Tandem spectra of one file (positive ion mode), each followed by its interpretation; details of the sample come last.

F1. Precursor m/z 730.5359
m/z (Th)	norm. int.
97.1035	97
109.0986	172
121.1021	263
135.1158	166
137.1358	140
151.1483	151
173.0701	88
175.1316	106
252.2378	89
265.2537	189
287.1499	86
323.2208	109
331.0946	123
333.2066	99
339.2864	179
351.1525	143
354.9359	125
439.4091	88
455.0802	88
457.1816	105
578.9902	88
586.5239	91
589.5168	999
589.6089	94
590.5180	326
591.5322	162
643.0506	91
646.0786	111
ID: Level 3: PE 35:2 | C40H76NO8P | [M+H]+. Sum composition; the individual chains are not resolved. Retention 2.3 min.
Annotated peaks: m/z 121.1021 C9H13+; m/z 135.1158 C10H15+; m/z 151.1483 C11H19+; m/z 175.1316 C9H19O3+; m/z 265.2537 C18H33O+; m/z 323.2208 C19H31O4+; m/z 333.2066 C20H29O4+; m/z 339.2864 C21H39O3+; m/z 589.5168 C38H69O4+

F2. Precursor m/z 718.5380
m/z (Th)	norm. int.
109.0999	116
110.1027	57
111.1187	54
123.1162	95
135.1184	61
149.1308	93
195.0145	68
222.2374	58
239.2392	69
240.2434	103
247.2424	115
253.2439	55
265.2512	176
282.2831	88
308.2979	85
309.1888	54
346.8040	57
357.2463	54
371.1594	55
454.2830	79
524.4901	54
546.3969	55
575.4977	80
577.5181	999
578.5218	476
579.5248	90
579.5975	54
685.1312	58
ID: phosphatidylethanolamine; PE 34:1; C39H76NO8P; [M+H]+. Sum composition; the individual chains are not resolved. Retention 2.4 min.
Annotated peaks: m/z 109.0999 C8H13+; m/z 111.1187 C8H15+; m/z 123.1162 C9H15+; m/z 135.1184 C10H15+; m/z 149.1308 C11H17+; m/z 239.2392 C16H31O+; m/z 247.2424 C18H31+; m/z 265.2512 C18H33O+; m/z 308.2979 C20H38NO+; m/z 577.5181 C37H69O4+

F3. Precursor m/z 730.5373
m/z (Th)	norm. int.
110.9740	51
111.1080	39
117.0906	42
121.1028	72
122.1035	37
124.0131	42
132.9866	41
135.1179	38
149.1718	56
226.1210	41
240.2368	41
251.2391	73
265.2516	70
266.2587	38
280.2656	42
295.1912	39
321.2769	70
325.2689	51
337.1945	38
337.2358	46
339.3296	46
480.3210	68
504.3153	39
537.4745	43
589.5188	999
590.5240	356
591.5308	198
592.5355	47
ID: PE 35:2, C40H76NO8P, [M+H]+; phosphatidylethanolamine by its class-specific fragments. Retention 2.7 min.
Annotated peaks: m/z 117.0906 C6H13O2+; m/z 121.1028 C9H13+; m/z 251.2391 C17H31O+; m/z 265.2516 C18H33O+; m/z 280.2656 C18H34NO+; m/z 321.2769 C21H37O2+; m/z 337.2358 C20H33O4+; m/z 339.3296 C22H43O2+; m/z 589.5188 C38H69O4+

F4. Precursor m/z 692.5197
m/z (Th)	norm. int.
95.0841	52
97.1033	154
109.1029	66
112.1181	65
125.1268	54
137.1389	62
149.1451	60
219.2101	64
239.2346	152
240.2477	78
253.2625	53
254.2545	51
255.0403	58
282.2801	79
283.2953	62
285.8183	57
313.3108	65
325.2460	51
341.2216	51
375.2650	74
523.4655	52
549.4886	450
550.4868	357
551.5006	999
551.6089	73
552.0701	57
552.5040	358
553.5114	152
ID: Level 3: PE 32:0 | C37H74NO8P | [M+H]+. Only the total of carbons and double bonds is known. Retention 2.8 min.
Annotated peaks: m/z 95.0841 C7H11+; m/z 109.1029 C8H13+; m/z 219.2101 C16H27+; m/z 239.2346 C16H31O+; m/z 255.0403 C11H12O5P+; m/z 282.2801 C18H36NO+; m/z 313.3108 C20H41O2+; m/z 341.2216 C19H34O3P+; m/z 549.4886 C35H65O4+; m/z 550.4868 C34H64NO4+; m/z 551.5006 C35H67O4+

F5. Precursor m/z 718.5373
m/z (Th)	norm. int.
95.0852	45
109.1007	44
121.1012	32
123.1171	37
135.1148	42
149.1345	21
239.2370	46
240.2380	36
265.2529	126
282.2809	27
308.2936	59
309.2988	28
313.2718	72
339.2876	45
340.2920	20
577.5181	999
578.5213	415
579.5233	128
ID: PE 34:1, C39H76NO8P, [M+H]+; phosphatidylethanolamine by its class-specific fragments. Only the total of carbons and double bonds is known. Retention 3.2 min.
Annotated peaks: m/z 95.0852 C7H11+; m/z 109.1007 C8H13+; m/z 239.2370 C16H31O+; m/z 265.2529 C18H33O+; m/z 308.2936 C20H38NO+; m/z 313.2718 C19H37O3+; m/z 339.2876 C21H39O3+; m/z 577.5181 C37H69O4+

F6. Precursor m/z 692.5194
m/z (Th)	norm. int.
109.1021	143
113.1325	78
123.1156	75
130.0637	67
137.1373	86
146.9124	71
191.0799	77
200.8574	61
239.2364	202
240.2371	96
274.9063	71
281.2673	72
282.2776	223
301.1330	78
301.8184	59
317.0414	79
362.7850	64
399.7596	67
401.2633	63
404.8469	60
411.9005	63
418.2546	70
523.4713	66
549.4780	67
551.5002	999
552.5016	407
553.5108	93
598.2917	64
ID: Fragments are those of a phosphatidylethanolamine. Mass fits PE 32:0, C37H74NO8P, as [M+H]+. Retention 3.6 min.
Annotated peaks: m/z 109.1021 C8H13+; m/z 113.1325 C8H17+; m/z 123.1156 C9H15+; m/z 130.0637 C9H8N+; m/z 239.2364 C16H31O+; m/z 282.2776 C18H36NO+; m/z 401.2633 C18H42O7P+; m/z 418.2546 C17H41NO8P+; m/z 523.4713 C33H63O4+; m/z 551.5002 C35H67O4+

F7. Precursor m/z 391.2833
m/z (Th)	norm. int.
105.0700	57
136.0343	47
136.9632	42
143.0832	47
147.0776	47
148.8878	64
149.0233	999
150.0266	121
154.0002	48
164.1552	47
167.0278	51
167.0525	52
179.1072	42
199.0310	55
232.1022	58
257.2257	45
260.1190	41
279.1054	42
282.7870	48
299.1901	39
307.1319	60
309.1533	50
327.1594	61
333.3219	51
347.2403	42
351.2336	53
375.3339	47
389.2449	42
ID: Composition C24H39O4+; not identified further. Confidence 0.95. Retention 11.1 min.
Annotated peaks: m/z 105.0700 C8H9+; m/z 149.0233 C8H5O3+; m/z 179.1072 C11H15O2+; m/z 257.2257 C19H29+

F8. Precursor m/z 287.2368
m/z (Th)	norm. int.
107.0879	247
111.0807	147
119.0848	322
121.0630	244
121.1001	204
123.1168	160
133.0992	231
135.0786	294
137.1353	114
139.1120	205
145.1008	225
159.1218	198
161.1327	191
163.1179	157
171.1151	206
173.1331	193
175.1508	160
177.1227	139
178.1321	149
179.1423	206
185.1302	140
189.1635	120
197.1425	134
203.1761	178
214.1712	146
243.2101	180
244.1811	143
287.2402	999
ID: Composition C20H31O+; not identified further. Confidence 0.99. Retention 11.1 min.
Annotated peaks: m/z 111.0807 C7H11O+; m/z 119.0848 C9H11+; m/z 121.0630 C8H9O+; m/z 121.1001 C9H13+; m/z 123.1168 C9H15+; m/z 139.1120 C9H15O+; m/z 145.1008 C11H13+; m/z 161.1327 C12H17+; m/z 171.1151 C13H15+; m/z 173.1331 C13H17+; m/z 179.1423 C12H19O+; m/z 189.1635 C14H21+ (C6H10O lost); m/z 243.2101 C18H27+ (C2H4O lost); m/z 287.2402 precursor

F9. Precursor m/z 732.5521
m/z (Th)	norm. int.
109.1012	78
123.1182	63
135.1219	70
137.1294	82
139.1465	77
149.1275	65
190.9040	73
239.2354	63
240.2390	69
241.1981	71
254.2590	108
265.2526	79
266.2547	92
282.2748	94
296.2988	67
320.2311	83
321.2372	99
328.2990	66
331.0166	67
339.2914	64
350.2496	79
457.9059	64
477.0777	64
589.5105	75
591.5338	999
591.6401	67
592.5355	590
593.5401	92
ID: [M+H]+ of PE 35:1, C40H78NO8P (rule-based lipid annotation). Only the total of carbons and double bonds is known. Retention 18.7 min.
Annotated peaks: m/z 109.1012 C8H13+; m/z 123.1182 C9H15+; m/z 139.1465 C10H19+; m/z 239.2354 C16H31O+; m/z 241.1981 C18H25+; m/z 265.2526 C18H33O+; m/z 328.2990 C23H38N+; m/z 339.2914 C21H39O3+; m/z 591.5338 C38H71O4+

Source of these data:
MS platform: maXis
Run type: blank
Study: Cave Bacteria Metabolic Profiling
